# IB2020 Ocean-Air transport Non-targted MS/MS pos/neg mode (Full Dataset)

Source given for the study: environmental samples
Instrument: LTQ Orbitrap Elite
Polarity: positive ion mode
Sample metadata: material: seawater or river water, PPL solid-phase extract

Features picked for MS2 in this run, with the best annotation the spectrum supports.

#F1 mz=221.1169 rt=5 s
TALL (> 33 %): 221.115 [precursor]
MEDIUM (8–33 %): 165.054 [C9H9O3+ (C4H8 lost)], 179.106 [C11H15O2+ (C2H2O lost)]
SHORT (≤ 8 %): 121.064 [C8H9O+ (C5H8O2 lost)], 161.095 [C11H13O+ (C2H4O2 lost)], 175.074 [C11H11O2+ (C2H6O lost)], 175.110 [C12H15O+ (CH2O2 lost)], 193.084 [C11H13O3+ (C2H4 lost)], 203.068, 203.105 [C13H15O2+ (H2O lost)]
Assignment: Ion formula C13H17O3+; adduct and structure open. (p = 1.00)

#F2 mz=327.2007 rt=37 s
TALL (> 33 %): 89.059 [C4H9O2+], 133.085 [C6H13O3+ (C8H18O5 lost)]
MEDIUM (8–33 %): 177.111 [C8H17O4+ (C6H14O4 lost)], 327.197 [precursor]
SHORT (≤ 8 %): 87.044, 107.069 [C4H11O3+], 130.086, 283.173
Assignment: [M+H]+ of C14H30O8: heptaethylene glycol, OCCOCCOCCOCCOCCOCCOCCO, or an isomer much like it. Class: Organooxygen compounds. (p = 0.94).
Candidates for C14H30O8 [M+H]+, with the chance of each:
0.48 heptaethylene glycol, OCCOCCOCCOCCOCCOCCOCCO
0.52 other

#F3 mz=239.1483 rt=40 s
TALL (> 33 %): 89.059 [C4H9O2+ (C6H14O4 lost)], 133.085 [C6H13O3+ (C4H10O3 lost)]
MEDIUM (8–33 %): 239.145 [precursor]
SHORT (≤ 8 %): 107.069 [C4H11O3+ (C6H12O3 lost)], 151.096 [C6H15O4+ (C4H8O2 lost)], 177.111 [C8H17O4+ (C2H6O2 lost)], 195.123, 221.116
Assignment: Ion formula C10H23O6+; adduct and structure open. Class: Organooxygen compounds. Possibly formed in the source. (p = 1.00)

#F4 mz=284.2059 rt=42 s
TALL (> 33 %): 89.059 [C4H9O2+ (C8H21NO4 lost)], 133.085 [C6H13O3+ (C6H17NO3 lost)], 239.148 [C10H23O6+ (C2H7N lost)]
MEDIUM (8–33 %): 90.062, 134.088, 151.095 [C6H15O4+ (C6H15NO2 lost)], 177.111
SHORT (≤ 8 %): 61.042, 126.061, 195.122 [C8H19O5+ (C4H11NO lost)]
Assignment: Ion C12H30NO6+, likely [M+NH4]+ of C12H26O6; structure open. Class: Organooxygen compounds. (p = 0.91).
Candidates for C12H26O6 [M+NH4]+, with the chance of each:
0.51 3,6,9,12,15-Pentaoxaheptadecan-1-ol, CCOCCOCCOCCOCCOCCO
0.49 other

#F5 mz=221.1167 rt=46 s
TALL (> 33 %): 165.054 [C9H9O3+ (C4H8 lost)], 221.115 [precursor]
MEDIUM (8–33 %): 179.106 [C11H15O2+ (C2H2O lost)], 203.105 [C13H15O2+ (H2O lost)]
SHORT (≤ 8 %): 137.059 [C8H9O2+ (C5H8O lost)], 161.059 [C10H9O2+ (C3H8O lost)], 161.094 [C11H13O+ (C2H4O2 lost)], 175.074 [C11H11O2+ (C2H6O lost)], 175.111 [C12H15O+ (CH2O2 lost)], 193.121 [C12H17O2+ (CO lost)]
Assignment: Ion formula C13H17O3+; adduct and structure open. (p = 1.00)

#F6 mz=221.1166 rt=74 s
TALL (> 33 %): 165.054 [C9H9O3+ (C4H8 lost)], 221.116 [precursor]
MEDIUM (8–33 %): 179.105 [C11H15O2+ (C2H2O lost)], 203.081, 203.104 [C13H15O2+ (H2O lost)]
SHORT (≤ 8 %): 161.095 [C11H13O+ (C2H4O2 lost)], 175.074 [C11H11O2+ (C2H6O lost)], 175.110 [C12H15O+ (CH2O2 lost)], 193.085 [C11H13O3+ (C2H4 lost)], 193.121 [C12H17O2+ (CO lost)]
Assignment: Ion formula C13H17O3+; adduct and structure open. (p = 1.00)

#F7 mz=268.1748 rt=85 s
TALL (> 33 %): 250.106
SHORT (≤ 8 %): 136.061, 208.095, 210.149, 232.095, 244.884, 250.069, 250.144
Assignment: Unassigned.

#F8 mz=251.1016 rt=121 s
TALL (> 33 %): 146.059 [C9H8NO+ (C3H7NO3 lost)]
MEDIUM (8–33 %): 88.039 [C3H6NO2+ (C9H9NO2 lost)], 251.103 [precursor]
SHORT (≤ 8 %): 215.080 [C12H11N2O2+ (2 H2O lost)]
Assignment: Ion C12H15N2O4+, likely [M+H]+ of C12H14N2O4; structure open. (p = 0.80).
Candidates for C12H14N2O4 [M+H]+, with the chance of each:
0.10 COC(=O)C(N)CC1(O)C(=O)Nc2ccccc21 (in silico)
0.90 other

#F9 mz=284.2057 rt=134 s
TALL (> 33 %): 89.059 [C4H9O2+ (C8H21NO4 lost)], 133.085 [C6H13O3+ (C6H17NO3 lost)], 239.147 [C10H23O6+ (C2H7N lost)]
MEDIUM (8–33 %): 151.095 [C6H15O4+ (C6H15NO2 lost)], 177.111
SHORT (≤ 8 %): 195.121 [C8H19O5+ (C4H11NO lost)]
Assignment: Ion C12H30NO6+, likely [M+NH4]+ of C12H26O6; structure open. Class: Organooxygen compounds. (p = 0.92).
Candidates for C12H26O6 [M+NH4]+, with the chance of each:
0.52 3,6,9,12,15-Pentaoxaheptadecan-1-ol, CCOCCOCCOCCOCCOCCO
0.48 other

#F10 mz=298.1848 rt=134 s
TALL (> 33 %): 103.038 [C4H7O3+ (C8H21NO4 lost)], 121.085 [C5H13O3+ (C7H15NO4 lost)], 131.069 [C6H11O3+ (C6H17NO4 lost)], 133.085 [C6H13O3+ (C6H15NO4 lost)], 207.121 [C9H19O5+ (C3H9NO2 lost)], 235.116 [C10H19O6+ (C2H9NO lost)], 253.126 [C10H21O7+ (C2H7N lost)]
MEDIUM (8–33 %): 89.059 [C4H9O2+], 147.064 [C6H11O4+ (C6H17NO3 lost)], 151.095 [C6H15O4+ (C6H13NO3 lost)]
Assignment: Ion C12H28NO7+, likely [M+NH4]+ of C12H24O7; structure open. Class: Carboxylic acids and derivatives. (p = 0.97).
Candidates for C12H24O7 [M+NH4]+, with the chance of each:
0.48 CCOC(=O)COCCOCCOCCOCCO
0.52 other

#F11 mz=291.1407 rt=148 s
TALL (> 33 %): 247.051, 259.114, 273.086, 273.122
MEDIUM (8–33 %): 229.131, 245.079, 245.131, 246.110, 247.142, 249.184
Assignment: Unassigned.

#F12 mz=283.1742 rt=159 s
TALL (> 33 %): 89.059 [C4H9O2+ (C8H18O5 lost)], 133.085 [C6H13O3+ (C6H14O4 lost)]
MEDIUM (8–33 %): 177.111 [C8H17O4+ (C4H10O3 lost)]
SHORT (≤ 8 %): 107.069, 195.122 [C8H19O5+ (C4H8O2 lost)], 239.147 [C10H23O6+ (C2H4O lost)], 283.174 [precursor]
Assignment: C12H26O7, seen as [M+H]+. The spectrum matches Hexaethylene glycol, OCCOCCOCCOCCOCCOCCO (MSI level 2). Compound class: Organooxygen compounds.

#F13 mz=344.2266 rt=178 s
TALL (> 33 %): 89.059 [C4H9O2+], 133.085 [C6H13O3+]
MEDIUM (8–33 %): 177.111 [C8H17O4+ (C6H17NO4 lost)], 327.199 [C14H31O8+ (NH3 lost)]
SHORT (≤ 8 %): 107.069, 239.147 [C10H23O6+ (C4H11NO2 lost)], 283.173 [C12H27O7+ (C2H7NO lost)]
Assignment: heptaethylene glycol, OCCOCCOCCOCCOCCOCCOCCO; C14H30O8, [M+NH4]+. No standard was run. Class: Organooxygen compounds. (p = 0.96).
Candidates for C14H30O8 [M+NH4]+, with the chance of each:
0.96 heptaethylene glycol, OCCOCCOCCOCCOCCOCCOCCO
0.04 other

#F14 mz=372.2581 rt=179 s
TALL (> 33 %): 89.059 [C4H9O2+], 133.085 [C6H13O3+], 327.199 [C14H31O8+ (C2H7N lost)]
MEDIUM (8–33 %): 177.111 [C8H17O4+ (C8H21NO4 lost)]
SHORT (≤ 8 %): 107.070, 221.137, 239.148 [C10H23O6+ (C6H15NO2 lost)], 283.174 [C12H27O7+ (C4H11NO lost)]
Assignment: Ion C16H38NO8+, likely [M+NH4]+ of C16H34O8; structure open. Class: Organooxygen compounds. (p = 0.95).
Candidates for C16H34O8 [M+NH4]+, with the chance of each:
0.20 CCOCCOCCOCCOCCOCCOCCOCCO
0.80 other

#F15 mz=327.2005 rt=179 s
TALL (> 33 %): 89.059 [C4H9O2+], 133.085 [C6H13O3+ (C8H18O5 lost)]
MEDIUM (8–33 %): 177.111 [C8H17O4+ (C6H14O4 lost)]
SHORT (≤ 8 %): 107.069 [C4H11O3+], 327.199 [precursor]
Assignment: Ion formula C14H31O8+; adduct and structure open. (p = 1.00)

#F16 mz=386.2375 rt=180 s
TALL (> 33 %): 89.059 [C4H9O2+], 103.038 [C4H7O3+], 133.085 [C6H13O3+]
MEDIUM (8–33 %): 87.043 [C4H7O2+], 131.069 [C6H11O3+], 147.064 [C6H11O4+], 175.095 [C8H15O4+], 177.111 [C8H17O4+], 207.121 [C9H19O5+ (C7H17NO4 lost)], 341.179 [C14H29O9+ (C2H7N lost)]
Assignment: Ion C16H36NO9+, likely [M+NH4]+ of C16H32O9; structure open. (p = 0.97).
Candidates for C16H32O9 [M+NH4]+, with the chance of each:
0.14 CCOC(=O)COCCOCCOCCOCCOCCOCCO
0.86 other

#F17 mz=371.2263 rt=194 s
TALL (> 33 %): 89.059 [C4H9O2+], 133.085 [C6H13O3+]
MEDIUM (8–33 %): 177.111 [C8H17O4+ (C8H18O5 lost)]
SHORT (≤ 8 %): 87.043, 90.062, 107.070 [C4H11O3+], 134.088
Assignment: Ion formula C16H35O9+; adduct and structure open. Class: Organooxygen compounds. (p = 0.99)

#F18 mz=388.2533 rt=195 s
TALL (> 33 %): 89.059 [C4H9O2+], 133.085 [C6H13O3+]
MEDIUM (8–33 %): 177.111 [C8H17O4+], 371.225 [C16H35O9+ (NH3 lost)]
SHORT (≤ 8 %): 107.069 [C4H11O3+], 283.173, 327.199 [C14H31O8+ (C2H7NO lost)]
Assignment: Octaethylene glycol, OCCOCCOCCOCCOCCOCCOCCOCCO; C16H34O9, [M+NH4]+. No standard was run. Class: Organooxygen compounds. (p = 0.90).
Candidates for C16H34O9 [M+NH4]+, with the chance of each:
0.90 Octaethylene glycol, OCCOCCOCCOCCOCCOCCOCCOCCO
0.10 other

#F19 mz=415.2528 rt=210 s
TALL (> 33 %): 89.059 [C4H9O2+], 133.085 [C6H13O3+]
MEDIUM (8–33 %): 177.111 [C8H17O4+]
SHORT (≤ 8 %): 87.043 [C4H7O2+], 107.069 [C4H11O3+], 397.127
Assignment: Level 3: C18H38O10 | [M+H]+ | Nonaethylene glycol or isomer | OCCOCCOCCOCCOCCOCCOCCOCCOCCO. Belongs to Organooxygen compounds.

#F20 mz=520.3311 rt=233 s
TALL (> 33 %): 89.059 [C4H9O2+], 133.085 [C6H13O3+]
MEDIUM (8–33 %): 177.111 [C8H17O4+]
SHORT (≤ 8 %): 87.043 [C4H7O2+], 107.070, 131.069 [C6H11O3+], 502.177
Assignment: [M+NH4]+, C22H46O12, OCCOCCOCCOCCOCCOCCOCCOCCOCCOCCOCCO, undecaethylene glycol [level 2]. Belongs to Organooxygen compounds.

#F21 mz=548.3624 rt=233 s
TALL (> 33 %): 89.059 [C4H9O2+], 133.085 [C6H13O3+]
MEDIUM (8–33 %): 87.043 [C4H7O2+], 103.038 [C4H7O3+], 177.111 [C8H17O4+]
SHORT (≤ 8 %): 107.069, 161.044 [C6H9O5+], 183.819, 426.199, 505.349
Assignment: Ion C24H54NO12+, likely [M+NH4]+ of C24H50O12; structure open. Class: Organooxygen compounds. (p = 0.91).
Candidates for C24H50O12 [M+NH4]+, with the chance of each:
0.13 CCOCCOCCOCCOCCOCCOCCOCCOCCOCCOCCOCCO (in silico)
0.87 other

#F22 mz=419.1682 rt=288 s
TALL (> 33 %): 419.165 [precursor]
MEDIUM (8–33 %): 355.152 [C21H23O5+ (CH2O2 + H2O lost)], 373.162 [C21H25O6+ (CH2O2 lost)], 401.155 [C22H25O7+ (H2O lost)]
SHORT (≤ 8 %): 313.142 [C19H21O4+ (C3H6O4 lost)], 327.156, 341.135 [C20H21O5+ (C2H6O3 lost)], 357.164, 375.175, 401.117
Assignment: Ion formula C22H27O8+; adduct and structure open. (p = 0.94)

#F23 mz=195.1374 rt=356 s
TALL (> 33 %): 137.095 [C9H13O+ (C3H6O lost)], 195.137 [precursor]
MEDIUM (8–33 %): 89.059, 121.100 [C9H13+ (C3H6O2 lost)], 135.116 [C10H15+ (C2H4O2 lost)], 149.132 [C11H17+ (CH2O2 lost)], 177.126 [C12H17O+ (H2O lost)]
SHORT (≤ 8 %): 85.064, 111.080 [C7H11O+ (C5H8O lost)], 133.085
Assignment: Ion formula C12H19O2+; adduct and structure open. (p = 1.00)

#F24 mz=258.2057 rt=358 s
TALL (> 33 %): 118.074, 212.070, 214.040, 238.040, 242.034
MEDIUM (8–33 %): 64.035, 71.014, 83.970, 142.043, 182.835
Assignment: Not annotated.

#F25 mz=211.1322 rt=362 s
TALL (> 33 %): 151.111 [C10H15O+ (C2H4O2 lost)], 193.121 [C12H17O2+ (H2O lost)]
MEDIUM (8–33 %): 123.080 [C8H11O+ (C4H8O2 lost)], 147.116 [C11H15+ (CH2O2 + H2O lost)], 165.126 [C11H17O+ (CH2O2 lost)], 175.111 [C12H15O+ (2 H2O lost)], 211.132 [precursor]
SHORT (≤ 8 %): 115.074 [C6H11O2+ (C6H8O lost)], 151.075 [C9H11O2+ (C3H8O lost)], 183.115
Assignment: Ion C12H19O3+, likely [M+H]+ of C12H18O3; structure open. (p = 0.88).
Candidates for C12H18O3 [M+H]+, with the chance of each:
0.21 Jasmonic acid, CCC=CCC1C(=O)CCC1CC(=O)O
0.09 CCCc1oc(CCC(=O)O)c(C)c1C (in silico)
0.70 other

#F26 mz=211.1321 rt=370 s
TALL (> 33 %): 151.111 [C10H15O+ (C2H4O2 lost)], 193.121 [C12H17O2+ (H2O lost)], 211.130 [precursor]
MEDIUM (8–33 %): 123.079 [C8H11O+ (C4H8O2 lost)], 137.058 [C8H9O2+ (C4H10O lost)], 147.116 [C11H15+ (CH2O2 + H2O lost)], 165.127 [C11H17O+ (CH2O2 lost)], 169.100, 175.110 [C12H15O+ (2 H2O lost)], 183.115
Assignment: Ion formula C12H19O3+; adduct and structure open. (p = 1.00)

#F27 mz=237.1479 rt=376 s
TALL (> 33 %): 237.147 [precursor]
MEDIUM (8–33 %): 110.072, 159.116 [C12H15+ (C2H6O3 lost)], 177.090 [C11H13O2+ (C3H8O lost)], 177.127 [C12H17O+ (C2H4O2 lost)], 179.105 [C11H15O2+ (C3H6O lost)], 209.095, 209.132, 219.100, 219.137 [C14H19O2+ (H2O lost)]
Assignment: Ion formula C14H21O3+; adduct and structure open. (p = 1.00)

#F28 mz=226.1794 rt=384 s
TALL (> 33 %): 180.174 [C12H22N+ (CH2O2 lost)], 226.179 [precursor]
MEDIUM (8–33 %): 163.147 [C12H19+ (CH5NO2 lost)], 181.158 [C12H21O+ (CH3NO lost)], 198.184 [C12H24NO+ (CO lost)], 208.168 [C13H22NO+ (H2O lost)]
SHORT (≤ 8 %): 81.069 [C6H9+ (C7H15NO2 lost)], 83.085 [C6H11+ (C7H13NO2 lost)], 95.085 [C7H11+ (C6H13NO2 lost)], 173.132 [C13H17+ (2 H2O + NH3 lost)]
Assignment: Ion formula C13H24NO2+; adduct and structure open. (p = 1.00)

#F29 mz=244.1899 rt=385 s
TALL (> 33 %): 226.179 [C13H24NO2+ (H2O lost)]
MEDIUM (8–33 %): 163.147 [C12H19+ (CH7NO3 lost)], 180.174 [C12H22N+ (CH2O2 + H2O lost)], 198.184 [C12H24NO+ (CH2O2 lost)]
SHORT (≤ 8 %): 173.131, 181.158 [C12H21O+ (CH5NO2 lost)], 208.168 [C13H22NO+ (2 H2O lost)], 227.163 [C13H23O3+ (NH3 lost)]
Assignment: Ion C13H26NO3+, likely [M+H]+ of C13H25NO3; structure open. (p = 0.98).
Candidates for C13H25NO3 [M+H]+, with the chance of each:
0.08 13-amino-13-oxotridecanoic acid, NC(=O)CCCCCCCCCCCC(=O)O (in silico)
0.05 N-Undecanoylglycine, CCCCCCCCCCC(=O)NCC(=O)O
0.04 NCCCC(=O)CCCCCCCCC(=O)O (in silico)
0.83 other

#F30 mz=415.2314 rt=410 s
TALL (> 33 %): 89.059 [C4H9O2+], 97.100 [C7H13+], 125.095 [C8H13O+], 133.085 [C6H13O3+], 189.111 [C9H17O4+]
MEDIUM (8–33 %): 107.085 [C8H11+], 143.106 [C8H15O2+], 153.091 [C9H13O2+], 171.100 [C9H15O3+], 227.126 [C12H19O4+ (C9H16O4 lost)]
Assignment: Ion formula C21H35O8+; adduct and structure open. (p = 0.96)

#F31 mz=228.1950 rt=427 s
TALL (> 33 %): 95.085 [C7H11+ (C6H15NO2 lost)], 109.100 [C8H13+ (C5H13NO2 lost)], 175.147 [C13H19+ (2 H2O + NH3 lost)], 193.157 [C13H21O+ (H2O + NH3 lost)], 210.184 [C13H24NO+ (H2O lost)], 228.196 [precursor]
MEDIUM (8–33 %): 81.069 [C6H9+ (C7H17NO2 lost)], 83.085 [C6H11+ (C7H15NO2 lost)], 97.100 [C7H13+ (C6H13NO2 lost)], 133.100 [C10H13+ (C3H13NO2 lost)]
Assignment: Ion formula C13H26NO2+; adduct and structure open. Class: Fatty Acyls. (p = 1.00)

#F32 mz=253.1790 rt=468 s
TALL (> 33 %): 193.157 [C13H21O+ (C2H4O2 lost)], 217.157 [C15H21O+ (2 H2O lost)], 235.168 [C15H23O2+ (H2O lost)]
MEDIUM (8–33 %): 107.085 [C8H11+ (C7H14O3 lost)], 125.095 [C8H13O+ (C7H12O2 lost)], 135.079 [C9H11O+ (C6H14O2 lost)], 159.116 [C12H15+ (C3H10O3 lost)], 175.147 [C13H19+ (C2H6O3 lost)], 177.126 [C12H17O+ (C3H8O2 lost)], 253.178 [precursor]
Assignment: Ion formula C15H25O3+; adduct and structure open. (p = 1.00)

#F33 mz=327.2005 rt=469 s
TALL (> 33 %): 89.059 [C4H9O2+], 133.085 [C6H13O3+ (C8H18O5 lost)]
MEDIUM (8–33 %): 177.111 [C8H17O4+ (C6H14O4 lost)], 327.197 [precursor]
SHORT (≤ 8 %): 95.929, 107.070, 113.095, 267.137, 285.148, 309.147
Assignment: [M+H]+ of C14H30O8: heptaethylene glycol, OCCOCCOCCOCCOCCOCCOCCO, or an isomer much like it. Class: Organooxygen compounds. (p = 0.92).
Candidates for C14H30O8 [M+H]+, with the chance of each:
0.47 heptaethylene glycol, OCCOCCOCCOCCOCCOCCOCCO
0.53 other

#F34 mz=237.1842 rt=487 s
TALL (> 33 %): 219.173 [C15H23O+ (H2O lost)], 237.183 [precursor]
MEDIUM (8–33 %): 121.100 [C9H13+ (C6H12O2 lost)], 137.095 [C9H13O+ (C6H12O lost)], 151.111 [C10H15O+ (C5H10O lost)], 161.132 [C12H17+ (C3H8O2 lost)], 175.147 [C13H19+ (C2H6O2 lost)], 177.126 [C12H17O+ (C3H8O lost)], 177.163 [C13H21+ (C2H4O2 lost)], 179.142 [C12H19O+ (C3H6O lost)]
Assignment: Ion formula C15H25O2+; adduct and structure open. Class: Prenol lipids. (p = 1.00)

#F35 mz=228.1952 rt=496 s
TALL (> 33 %): 95.085 [C7H11+ (C6H15NO2 lost)], 109.101 [C8H13+ (C5H13NO2 lost)], 175.148 [C13H19+ (2 H2O + NH3 lost)], 193.158 [C13H21O+ (H2O + NH3 lost)], 210.185, 226.076, 228.198
MEDIUM (8–33 %): 81.070 [C6H9+ (C7H17NO2 lost)], 133.101 [C10H13+ (C3H13NO2 lost)], 210.167
Assignment: Ion formula C13H26NO2+; adduct and structure open. (p = 1.00)

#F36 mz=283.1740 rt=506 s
TALL (> 33 %): 89.059 [C4H9O2+ (C8H18O5 lost)], 133.085 [C6H13O3+ (C6H14O4 lost)]
MEDIUM (8–33 %): 177.111 [C8H17O4+ (C4H10O3 lost)]
SHORT (≤ 8 %): 223.111, 223.147, 223.168, 237.127, 255.136, 255.174, 265.159
Assignment: Neutral formula C12H26O7 ([M+H]+); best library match Hexaethylene glycol, SMILES OCCOCCOCCOCCOCCOCCO. (Organooxygen compounds)

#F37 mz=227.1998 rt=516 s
TALL (> 33 %): 95.085 [C7H11+ (C7H16O2 lost)], 109.100 [C8H13+ (C6H14O2 lost)], 149.131 [C11H17+ (C3H10O2 lost)], 151.147 [C11H19+ (C3H8O2 lost)], 191.178 [C14H23+ (2 H2O lost)]
MEDIUM (8–33 %): 69.069 [C5H9+ (C9H18O2 lost)], 121.100 [C9H13+ (C5H14O2 lost)], 123.116 [C9H15+ (C5H12O2 lost)], 135.116, 227.199 [precursor]
Assignment: Ion formula C14H27O2+; adduct and structure open. (p = 1.00)

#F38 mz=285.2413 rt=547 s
TALL (> 33 %): 285.241 [precursor]
MEDIUM (8–33 %): 71.085 [C5H11+], 85.101 [C6H13+], 95.085 [C7H11+ (C10H22O3 lost)], 109.100 [C8H13+ (C9H20O3 lost)], 229.215 [C14H29O2+ (C3H4O lost)]
SHORT (≤ 8 %): 57.070 [C4H9+], 81.069 [C6H9+], 123.116 [C9H15+ (C8H18O3 lost)], 211.205 [C14H27O+ (C3H6O2 lost)]
Assignment: Ion formula C17H33O3+; adduct and structure open. (p = 1.00)
